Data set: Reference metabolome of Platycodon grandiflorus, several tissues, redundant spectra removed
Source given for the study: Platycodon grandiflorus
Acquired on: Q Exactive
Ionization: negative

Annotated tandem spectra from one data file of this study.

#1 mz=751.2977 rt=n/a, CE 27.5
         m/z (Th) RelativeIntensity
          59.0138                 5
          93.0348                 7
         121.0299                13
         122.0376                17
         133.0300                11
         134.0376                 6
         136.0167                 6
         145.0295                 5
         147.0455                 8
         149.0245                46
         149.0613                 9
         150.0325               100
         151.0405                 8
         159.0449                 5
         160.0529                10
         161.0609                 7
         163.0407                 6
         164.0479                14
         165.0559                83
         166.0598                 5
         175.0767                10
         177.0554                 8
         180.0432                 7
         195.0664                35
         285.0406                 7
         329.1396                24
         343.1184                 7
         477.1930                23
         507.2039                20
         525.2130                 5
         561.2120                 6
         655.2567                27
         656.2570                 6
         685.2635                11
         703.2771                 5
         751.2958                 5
C40H47O14-; most likely C40H48O14 as [M-H]-. No structure assigned.
Peaks: m/z 751.2958 C40H47O14- (precursor); m/z 703.2771 C39H43O12- loss of CH4O2; m/z 655.2567 C38H39O10- loss of C2H8O4; m/z 525.2130 C29H33O9-; m/z 507.2039 C29H31O8-; m/z 477.1930 C28H29O7-; m/z 329.1396 C19H21O5-; m/z 285.0406 C15H9O6-; m/z 195.0664 C10H11O4-; m/z 177.0554 C10H9O3-; m/z 175.0767 C11H11O2-; m/z 165.0559 C9H9O3-; m/z 164.0479 C9H8O3-•; m/z 163.0407 C9H7O3-; m/z 161.0609 C10H9O2-; m/z 160.0529 C10H8O2-•; m/z 159.0449 C10H7O2-; m/z 151.0405 C8H7O3-; m/z 150.0325 C8H6O3-•; m/z 149.0613 C9H9O2-; m/z 149.0245 C8H5O3-; m/z 147.0455 C9H7O2-; m/z 145.0295 C9H5O2-; m/z 133.0300 C8H5O2-; m/z 122.0376 C7H6O2-•; m/z 121.0299 C7H5O2-; m/z 93.0348 C6H5O-; m/z 59.0138 C2H3O2-
Chance of each structure for C40H48O14 [M-H]-: COc1cc(C(O)C(CO)Oc2ccc(CC3COC(c4ccc(OC(CO)C(O)c5ccc(O)c(OC)c5)c(OC)c4)C3CO)cc2OC)ccc1O (in silico) 15%; none of these 85%

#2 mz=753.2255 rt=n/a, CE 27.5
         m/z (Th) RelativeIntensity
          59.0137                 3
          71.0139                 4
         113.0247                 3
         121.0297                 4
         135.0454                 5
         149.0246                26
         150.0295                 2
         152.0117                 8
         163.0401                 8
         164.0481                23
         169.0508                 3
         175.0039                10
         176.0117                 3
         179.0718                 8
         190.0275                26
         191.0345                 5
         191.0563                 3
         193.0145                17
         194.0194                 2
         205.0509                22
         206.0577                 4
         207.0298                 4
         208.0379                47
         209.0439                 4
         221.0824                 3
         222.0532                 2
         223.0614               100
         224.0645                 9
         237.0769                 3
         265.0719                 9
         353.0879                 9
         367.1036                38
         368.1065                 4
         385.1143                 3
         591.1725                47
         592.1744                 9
C34H41O19-; most likely C34H42O19 as [M-H]-. No structure assigned. Class: Cinnamic acids and derivatives.
Peaks: m/z 591.1725 C28H31O14- loss of C6H10O5; m/z 367.1036 C17H19O9-; m/z 353.0879 C16H17O9-; m/z 265.0719 C13H13O6-; m/z 223.0614 C11H11O5-; m/z 208.0379 C10H8O5-•; m/z 207.0298 C10H7O5-; m/z 205.0509 C11H9O4-; m/z 193.0145 C9H5O5-; m/z 191.0345 C10H7O4-; m/z 190.0275 C10H6O4-•; m/z 179.0718 C10H11O3-; m/z 164.0481 C9H8O3-•; m/z 163.0401 C9H7O3-; m/z 149.0246 C8H5O3-; m/z 135.0454 C8H7O2-; m/z 121.0297 C7H5O2-

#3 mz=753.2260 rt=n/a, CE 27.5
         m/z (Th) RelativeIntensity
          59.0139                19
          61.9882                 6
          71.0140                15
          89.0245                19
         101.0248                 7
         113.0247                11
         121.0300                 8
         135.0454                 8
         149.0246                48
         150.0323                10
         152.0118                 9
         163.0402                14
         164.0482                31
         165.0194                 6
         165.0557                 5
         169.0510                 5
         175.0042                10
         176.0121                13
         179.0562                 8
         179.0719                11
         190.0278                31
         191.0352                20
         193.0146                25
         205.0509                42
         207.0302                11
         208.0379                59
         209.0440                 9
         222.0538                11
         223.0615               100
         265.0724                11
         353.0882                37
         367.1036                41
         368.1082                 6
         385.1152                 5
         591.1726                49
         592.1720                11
C34H41O19-; most likely C34H42O19 as [M-H]-. No structure assigned. Class: Cinnamic acids and derivatives.
Peaks: m/z 591.1726 C28H31O14- loss of C6H10O5; m/z 385.1152 C17H21O10-; m/z 367.1036 C17H19O9-; m/z 353.0882 C16H17O9-; m/z 265.0724 C13H13O6-; m/z 223.0615 C11H11O5-; m/z 222.0538 C11H10O5-•; m/z 208.0379 C10H8O5-•; m/z 207.0302 C10H7O5-; m/z 205.0509 C11H9O4-; m/z 193.0146 C9H5O5-; m/z 191.0352 C10H7O4-; m/z 190.0278 C10H6O4-•; m/z 179.0719 C10H11O3-; m/z 179.0562 C6H11O6-; m/z 169.0510 C8H9O4-; m/z 165.0557 C9H9O3-; m/z 165.0194 C8H5O4-; m/z 164.0482 C9H8O3-•; m/z 163.0402 C9H7O3-; m/z 150.0323 C8H6O3-•; m/z 149.0246 C8H5O3-; m/z 135.0454 C8H7O2-; m/z 121.0300 C7H5O2-; m/z 113.0247 C5H5O3-; m/z 101.0248 C4H5O3-; m/z 89.0245 C3H5O3-; m/z 71.0140 C3H3O2-; m/z 59.0139 C2H3O2-

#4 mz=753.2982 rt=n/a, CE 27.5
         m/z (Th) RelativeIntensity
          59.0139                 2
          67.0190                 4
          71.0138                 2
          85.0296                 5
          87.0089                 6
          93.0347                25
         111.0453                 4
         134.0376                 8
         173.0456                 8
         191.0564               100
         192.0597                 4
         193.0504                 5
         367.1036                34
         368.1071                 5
Tentative composition C36H49O17-.
Peaks: m/z 367.1036 C17H19O9-; m/z 193.0504 C10H9O4-; m/z 191.0564 C7H11O6-; m/z 173.0456 C7H9O5-; m/z 93.0347 C6H5O-; m/z 87.0089 C3H3O3-; m/z 85.0296 C4H5O2-

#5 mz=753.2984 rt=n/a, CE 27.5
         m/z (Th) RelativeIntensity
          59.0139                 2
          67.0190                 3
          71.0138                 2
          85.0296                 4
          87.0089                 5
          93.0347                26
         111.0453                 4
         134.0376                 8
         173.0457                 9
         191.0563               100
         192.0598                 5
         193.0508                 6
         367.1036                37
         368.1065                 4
Tentative composition C36H49O17-.
Peaks: m/z 367.1036 C17H19O9-; m/z 193.0508 C10H9O4-; m/z 191.0563 C7H11O6-; m/z 173.0457 C7H9O5-; m/z 93.0347 C6H5O-; m/z 87.0089 C3H3O3-; m/z 85.0296 C4H5O2-

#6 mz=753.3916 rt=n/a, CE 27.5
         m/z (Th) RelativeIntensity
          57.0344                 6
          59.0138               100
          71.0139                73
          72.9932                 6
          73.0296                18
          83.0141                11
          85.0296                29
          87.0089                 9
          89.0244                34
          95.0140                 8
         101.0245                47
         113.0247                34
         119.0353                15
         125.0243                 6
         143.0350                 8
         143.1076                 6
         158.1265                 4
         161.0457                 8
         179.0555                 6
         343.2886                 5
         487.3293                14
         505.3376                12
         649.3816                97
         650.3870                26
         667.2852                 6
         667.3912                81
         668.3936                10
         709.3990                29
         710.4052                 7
C35H61O17-; most likely C35H62O17 as [M-H]-. No structure assigned.
Peaks: m/z 667.3912 C32H59O14- loss of C3H2O3; m/z 667.2852 C29H47O17- loss of C6H14; m/z 649.3816 C32H57O13- loss of C3H4O4; m/z 487.3293 C26H47O8-; m/z 161.0457 C6H9O5-; m/z 143.1076 C8H15O2-; m/z 143.0350 C6H7O4-; m/z 125.0243 C6H5O3-; m/z 119.0353 C4H7O4-; m/z 113.0247 C5H5O3-; m/z 101.0245 C4H5O3-; m/z 95.0140 C5H3O2-; m/z 89.0244 C3H5O3-; m/z 87.0089 C3H3O3-; m/z 85.0296 C4H5O2-; m/z 83.0141 C4H3O2-; m/z 73.0296 C3H5O2-; m/z 72.9932 C2HO3-; m/z 71.0139 C3H3O2-; m/z 59.0138 C2H3O2-; m/z 57.0344 C3H5O-

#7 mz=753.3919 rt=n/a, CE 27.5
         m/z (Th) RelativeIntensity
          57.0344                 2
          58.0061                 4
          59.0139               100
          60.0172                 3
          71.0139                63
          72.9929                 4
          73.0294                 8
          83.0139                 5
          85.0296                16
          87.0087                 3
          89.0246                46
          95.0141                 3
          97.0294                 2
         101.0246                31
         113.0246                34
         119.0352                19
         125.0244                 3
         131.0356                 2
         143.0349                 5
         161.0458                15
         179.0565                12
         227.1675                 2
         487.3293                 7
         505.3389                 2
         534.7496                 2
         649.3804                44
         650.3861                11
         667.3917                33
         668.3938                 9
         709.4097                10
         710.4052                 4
C35H61O17-; most likely C35H62O17 as [M-H]-. No structure assigned.
Peaks: m/z 667.3917 C32H59O14- loss of C3H2O3; m/z 649.3804 C32H57O13- loss of C3H4O4; m/z 487.3293 C26H47O8-; m/z 179.0565 C6H11O6-; m/z 161.0458 C6H9O5-; m/z 143.0349 C6H7O4-; m/z 119.0352 C4H7O4-; m/z 113.0246 C5H5O3-; m/z 101.0246 C4H5O3-; m/z 89.0246 C3H5O3-; m/z 85.0296 C4H5O2-; m/z 83.0139 C4H3O2-; m/z 73.0294 C3H5O2-; m/z 71.0139 C3H3O2-; m/z 59.0139 C2H3O2-

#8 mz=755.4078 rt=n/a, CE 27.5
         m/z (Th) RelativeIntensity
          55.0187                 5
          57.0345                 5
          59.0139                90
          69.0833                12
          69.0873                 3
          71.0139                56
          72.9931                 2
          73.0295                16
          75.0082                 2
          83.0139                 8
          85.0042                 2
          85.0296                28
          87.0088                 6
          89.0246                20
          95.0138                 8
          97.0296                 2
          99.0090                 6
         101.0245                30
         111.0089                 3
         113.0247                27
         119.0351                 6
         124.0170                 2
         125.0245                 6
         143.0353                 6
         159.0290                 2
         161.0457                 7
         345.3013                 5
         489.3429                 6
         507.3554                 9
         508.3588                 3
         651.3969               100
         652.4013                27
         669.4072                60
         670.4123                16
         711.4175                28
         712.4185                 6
C35H63O17-; most likely C35H64O17 as [M-H]-. No structure assigned.
Peaks: m/z 711.4175 C34H63O15- loss of CO2; m/z 669.4072 C32H61O14- loss of C3H2O3; m/z 651.3969 C32H59O13- loss of C3H4O4; m/z 507.3554 C26H51O9-; m/z 345.3013 C20H41O4-; m/z 161.0457 C6H9O5-; m/z 143.0353 C6H7O4-; m/z 125.0245 C6H5O3-; m/z 119.0351 C4H7O4-; m/z 113.0247 C5H5O3-; m/z 101.0245 C4H5O3-; m/z 99.0090 C4H3O3-; m/z 95.0138 C5H3O2-; m/z 89.0246 C3H5O3-; m/z 87.0088 C3H3O3-; m/z 85.0296 C4H5O2-; m/z 83.0139 C4H3O2-; m/z 73.0295 C3H5O2-; m/z 71.0139 C3H3O2-; m/z 59.0139 C2H3O2-; m/z 57.0345 C3H5O-; m/z 55.0187 C3H3O-
